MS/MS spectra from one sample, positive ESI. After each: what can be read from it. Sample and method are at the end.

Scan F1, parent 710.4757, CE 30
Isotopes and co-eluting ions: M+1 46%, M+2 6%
DOMINANT [above 50% of base peak]:
569.4573, 285.2420 [C17H33O3+]
MAJOR [15-50%]:
95.0855 [C7H11+]
MINOR [4-15%]:
678.3978, 576.3720, 570.4630, 359.2635, 339.2515 [C20H35O4+], 328.2639 [C22H34NO+], 211.2057 [C14H27O+], 201.1649, 173.1335, 133.1019 [C10H13+], 131.0859 [C10H11+], 123.1168 [C9H15+], 119.0856 [C9H11+], 117.0696 [C9H9+], 109.1014 [C8H13+], 107.0856 [C8H11+], 105.0700 [C8H9+], 97.1010 [C7H13+], 93.0700 [C7H9+], 91.0541 [C7H7+], 85.1010 [C6H13+], 81.0697 [C6H9+], 79.0545 [C6H7+]
Assignment: PE 34:5, C39H68NO8P, [M+H]+; phosphatidylethanolamine by its class-specific fragments. Elutes at 473 s.

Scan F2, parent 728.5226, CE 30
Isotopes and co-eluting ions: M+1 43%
DOMINANT [above 50% of base peak]:
184.0733 [C5H15NO4P+]
Assignment: [M+H]+ of PC 32:3, C40H74NO8P. Elutes at 474 s.

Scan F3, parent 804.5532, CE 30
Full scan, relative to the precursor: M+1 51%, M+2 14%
DOMINANT [above 50% of base peak]:
184.0733 [C5H15NO4P+]
TRACE [below 4%]:
86.0962
Assignment: [M+H]+ of PC 38:7, C46H78NO8P. Elutes at 477 s.

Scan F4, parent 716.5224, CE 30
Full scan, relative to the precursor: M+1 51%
DOMINANT [above 50% of base peak]:
184.0733 [C5H15NO4P+]
Assignment: Ion C39H75NO8P+, likely [M+H]+ of C39H74NO8P; structure open. Elutes at 485 s.

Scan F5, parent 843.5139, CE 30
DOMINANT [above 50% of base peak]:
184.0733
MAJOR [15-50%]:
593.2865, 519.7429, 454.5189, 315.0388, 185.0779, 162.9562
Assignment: Unknown. Elutes at 485 s.

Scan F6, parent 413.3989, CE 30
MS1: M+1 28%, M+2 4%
DOMINANT [above 50% of base peak]:
111.1166 [C8H15+], 97.1010 [C7H13+], 83.0854 [C6H11+], 57.0698 [C4H9+]
MAJOR [15-50%]:
125.1322 [C9H17+], 85.1009 [C6H13+], 71.0854 [C5H11+], 69.0698 [C5H9+]
MINOR [4-15%]:
139.1486 [C10H19+], 61.0284 [C2H5O2+], 55.0543 [C4H7+]
TRACE [below 4%]:
153.1640, 99.1164
Assignment: Ion C26H53O3+, likely [M+H]+ of C26H52O3; structure open. Elutes at 491 s.

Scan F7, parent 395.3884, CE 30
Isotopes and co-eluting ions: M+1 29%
DOMINANT [above 50% of base peak]:
111.1167 [C8H15+], 97.1012 [C7H13+], 83.0855 [C6H11+], 71.0855 [C5H11+], 57.0699 [C4H9+]
MAJOR [15-50%]:
321.7422, 125.1323 [C9H17+], 85.1011 [C6H13+], 84.0886, 69.0701 [C5H9+], 55.0541 [C4H7+]
Assignment: Composition C26H51O2+; not identified further. Elutes at 492 s.

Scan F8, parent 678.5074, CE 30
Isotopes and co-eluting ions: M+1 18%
DOMINANT [above 50% of base peak]:
184.0732 [C5H15NO4P+]
TRACE [below 4%]:
86.0964
Assignment: phosphatidylcholine; PC 28:0; C36H72NO8P; [M+H]+. Only the total of carbons and double bonds is known. Elutes at 493 s.

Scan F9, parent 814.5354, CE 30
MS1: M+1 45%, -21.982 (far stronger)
DOMINANT [above 50% of base peak]:
631.4694, 146.9817 [C2H5NaO4P+]
MAJOR [15-50%]:
755.4608 [C42H69NaO8P+ loss of C3H9N], 86.0963 [C5H12N+]
MINOR [4-15%]:
814.5336 [precursor], 632.4726, 609.4865 [C40H65O4+], 325.2724 [C20H37O3+], 184.0732
TRACE [below 4%]:
487.2227
Assignment: Ion C45H78NNaO8P+, likely [M+Na]+ of C45H78NO8P; structure open. Class: Glycerophospholipids. Elutes at 494 s.

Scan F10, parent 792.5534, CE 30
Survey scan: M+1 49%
DOMINANT [above 50% of base peak]:
184.0733 [C5H15NO4P+]
Assignment: Tentative composition C45H79NO8P+. Elutes at 495 s.

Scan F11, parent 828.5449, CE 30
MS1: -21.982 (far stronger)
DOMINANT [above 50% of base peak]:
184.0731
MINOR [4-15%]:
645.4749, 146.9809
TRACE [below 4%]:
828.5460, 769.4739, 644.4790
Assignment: Not annotated. Elutes at 496 s.

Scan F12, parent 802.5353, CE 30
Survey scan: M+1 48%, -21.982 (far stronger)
DOMINANT [above 50% of base peak]:
619.4692, 146.9816 [C2H5NaO4P+]
MAJOR [15-50%]:
802.5342 [precursor], 743.4603 [C41H69NaO8P+ loss of C3H9N], 597.4876 [C39H65O4+], 184.0732, 86.0963 [C5H12N+]
MINOR [4-15%]:
620.4711
TRACE [below 4%]:
744.4648, 95.0856
Assignment: Ion C44H78NNaO8P+, likely [M+Na]+ of C44H78NO8P; structure open. Class: Glycerophospholipids. Elutes at 497 s.

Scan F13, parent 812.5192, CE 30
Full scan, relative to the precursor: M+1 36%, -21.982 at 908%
DOMINANT [above 50% of base peak]:
184.0731
MAJOR [15-50%]:
812.5253 [precursor], 192.0390 [C4H12NNaO4P+]
MINOR [4-15%]:
524.3148
Assignment: Composition C45H76NNaO8P+; not identified further. Class: Glycerophospholipids. Another ion of the same compound would help confirm this. Elutes at 497 s.

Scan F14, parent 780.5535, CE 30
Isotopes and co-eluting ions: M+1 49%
DOMINANT [above 50% of base peak]:
184.0734 [C5H15NO4P+]
Assignment: Ion C44H79NO8P+, likely [M+H]+ of C44H78NO8P; structure open. Class: Glycerophospholipids. Elutes at 498 s.

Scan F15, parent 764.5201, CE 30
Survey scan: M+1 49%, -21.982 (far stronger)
DOMINANT [above 50% of base peak]:
581.4536, 146.9817 [C2H5NaO4P+]
MAJOR [15-50%]:
764.5223 [precursor], 705.4461 [C38H67NaO8P+ loss of C3H9N], 559.4721 [C36H63O4+], 86.0963 [C5H12N+]
MINOR [4-15%]:
706.4510, 623.4940, 595.4667, 582.4567, 463.2238, 95.0856 [C7H11+], 81.0696 [C6H9+]
TRACE [below 4%]:
184.0735, 121.1011, 93.0700
Assignment: Ion C41H76NNaO8P+, likely [M+Na]+ of C41H76NO8P; structure open. Class: Glycerophospholipids. Elutes at 498 s.

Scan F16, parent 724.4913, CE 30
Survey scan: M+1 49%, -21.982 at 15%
DOMINANT [above 50% of base peak]:
583.4714 [C38H63O4+]
MINOR [4-15%]:
584.4709, 361.2754, 135.1170 [C10H15+], 121.1013 [C9H13+], 119.0846 [C9H11+], 105.9481, 103.0092, 95.0852 [C7H11+], 83.0859 [C6H11+], 81.0693 [C6H9+]
Assignment: [M+H]+ of PE 35:5, C40H70NO8P (rule-based lipid annotation). Elutes at 500 s.

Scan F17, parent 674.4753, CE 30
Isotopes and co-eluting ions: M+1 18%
DOMINANT [above 50% of base peak]:
533.4563 [C34H61O4+]
MINOR [4-15%]:
534.4579, 428.9105, 126.0012, 123.1165 [C9H15+], 109.1007 [C8H13+], 95.0857 [C7H11+], 81.0700 [C6H9+]
Assignment: PE 31:2, C36H68NO8P, [M+H]+; phosphatidylethanolamine by its class-specific fragments. Sum composition; the individual chains are not resolved. Elutes at 501 s.

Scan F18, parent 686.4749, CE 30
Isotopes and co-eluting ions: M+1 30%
DOMINANT [above 50% of base peak]:
545.4548 [C35H61O4+]
MAJOR [15-50%]:
285.2429 [C17H33O3+], 81.0700 [C6H9+]
MINOR [4-15%]:
546.4589, 292.1626, 211.2071, 170.1966, 95.0853 [C7H11+], 93.0700 [C7H9+]
Assignment: phosphatidylethanolamine; PE 32:3; C37H68NO8P; [M+H]+. Elutes at 504 s.

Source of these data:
Organism or sample type: Caenorhabditis elegans
Acquired on: Thermo Orbitrap ID-X Tribrid
Genotype: wild type
Medium: NGM plates with OP50, 51 mM NaCl
Material: whole worms (day 1 adults)
Time: day 1 adult
Method: positive mode lipidomics, C18
This injection: sample source: C.Elegans tissue
Study: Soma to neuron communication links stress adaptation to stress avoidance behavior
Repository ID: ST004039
